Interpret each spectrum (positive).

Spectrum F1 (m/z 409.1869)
[60.0711,28] | [70.0660,59] | [84.0815,37] | [118.0654,215] C8H8N+
[129.1024,40] | [144.0811,47] C10H10N+ | [146.0601,470] C9H8NO+ | [159.0918,41] C10H11N2+ tryptophan immonium
[188.0707,1000] C11H10NO2+ | [205.0972,864] C11H13N2O2+ | [233.0081,26] | [286.2507,31]
[326.7708,26] | [343.1678,29] | [373.8353,28]
-> C11H12N2O2, seen as [2M+H]+. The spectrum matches Tryptophan, c12ccccc1[nH]cc2CC(N)C(=O)O (MSI level 2). Belongs to Organoheterocyclic compounds > Indoles and derivatives. Retention time: 0.9 min.

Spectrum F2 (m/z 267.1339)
[56.0504,139] C3H6N+ | [57.0344,20] C3H5O+ | [58.0659,41] C3H8N+ | [74.0608,1000] C3H8NO+
[84.0451,30] C4H6NO+ | [120.0811,424] C8H10N+ phenylalanine immonium | [166.0863,553] C9H12NO2+ | [203.1182,20] C12H15N2O+ (CH2O2 + H2O lost)
[221.1287,108] C12H17N2O2+ (CH2O2 lost) | [249.1232,76] C13H17N2O3+ (H2O lost) | [267.1341,293] C13H19N2O4+ precursor
-> H-Thr-Phe-OH, C13H18N2O4, [M+H]+, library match (level 2). SMILES CC(O)C(N)C(=O)NC(Cc1ccccc1)C(=O)O. Belongs to Organic acids and derivatives / Carboxylic acids and derivatives. Retention time: 1.0 min.

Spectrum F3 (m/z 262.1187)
[84.0810,21] | [86.0968,26] | [91.0548,302] | [130.0651,132] C9H8N+ indolylmethyl (quinolinium)
[132.0809,121] C9H10N+ | [144.0807,205] C10H10N+ | [147.0915,29] | [157.0764,53]
[158.0612,26] | [159.0919,200] C10H11N2+ tryptophan immonium | [170.0604,102] C11H8NO+ (C2H8N2O2 lost) | [175.0857,95]
[203.0813,286] C11H11N2O2+ (C2H5NO lost) | [245.0922,1000] C13H13N2O3+ (NH3 lost) | [262.1187,49] C13H16N3O3+ precursor
-> [M+H]+, C13H15N3O3, NC(Cc1c[nH]c2ccccc12)C(=O)NCC(=O)O, Trp-gly [level 2]. (Organic acids and derivatives / Carboxylic acids and derivatives). Retention time: 1.2 min.

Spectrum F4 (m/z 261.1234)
[70.0659,671] C4H8N+ pyrrolinium (proline/pyrrolidine immonium) | [72.0815,48] | [84.0813,30] | [86.0970,70]
[91.0548,77] | [98.0605,206] C5H8NO+ | [107.0495,296] C7H7O+ hydroxybenzyl | [113.0713,44] C5H9N2O+
[119.0492,67] C8H7O+ | [129.1024,23] | [136.0757,636] C8H10NO+ tyrosine immonium | [147.0439,39] C9H7O2+
[154.0738,47] | [155.0814,89] C7H11N2O2+ | [197.1280,21] | [233.1283,77] C13H17N2O2+ (CO lost)
[261.1234,1000] C14H17N2O3+ precursor
-> Neutral formula C14H16N2O3 ([M+H]+); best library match cyclo(tyrosyl-prolyl), SMILES O=C1C(Cc2ccc(O)cc2)N=C(O)C2CCCN12. Compound class: Carboxylic acids and derivatives. Retention time: 1.5 min.

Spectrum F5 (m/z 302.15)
[70.0658,395] | [72.0814,30] | [84.0814,50] | [86.0970,88]
[114.0551,208] | [115.0544,28] | [116.0707,201] | [125.0710,34]
[129.1022,23] | [130.0650,170] | [132.0808,480] C9H10N+ | [142.0650,53]
[144.0807,168] C10H10N+ | [159.0916,1000] C10H11N2+ | [160.0753,49] | [170.0600,249] C11H8NO+
[171.0760,57] | [172.0757,46] | [257.1281,54] C15H17N2O2+ (CH3NO lost) | [284.1104,90]
[285.1230,953] C16H17N2O3+ (NH3 lost) | [302.1499,323] C16H20N3O3+ precursor
-> [M+H]+ of C16H19N3O3. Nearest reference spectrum trp-pro, NC(Cc1c[nH]c2ccccc12)C(=O)N1CCCC1C(=O)O; the fit is partial, so an isomer is as likely. Compound class: Carboxylic acids and derivatives. Retention time: 2.0 min.

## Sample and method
Instrument: Q Exactive Plus
Preparation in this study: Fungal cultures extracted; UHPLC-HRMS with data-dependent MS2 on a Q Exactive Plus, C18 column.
Method: UHPLC-HRMS ddMS2 C18 Q Exactive Plus
Run type: medium control
Dataset: environmental fungi dataset 01
Tags: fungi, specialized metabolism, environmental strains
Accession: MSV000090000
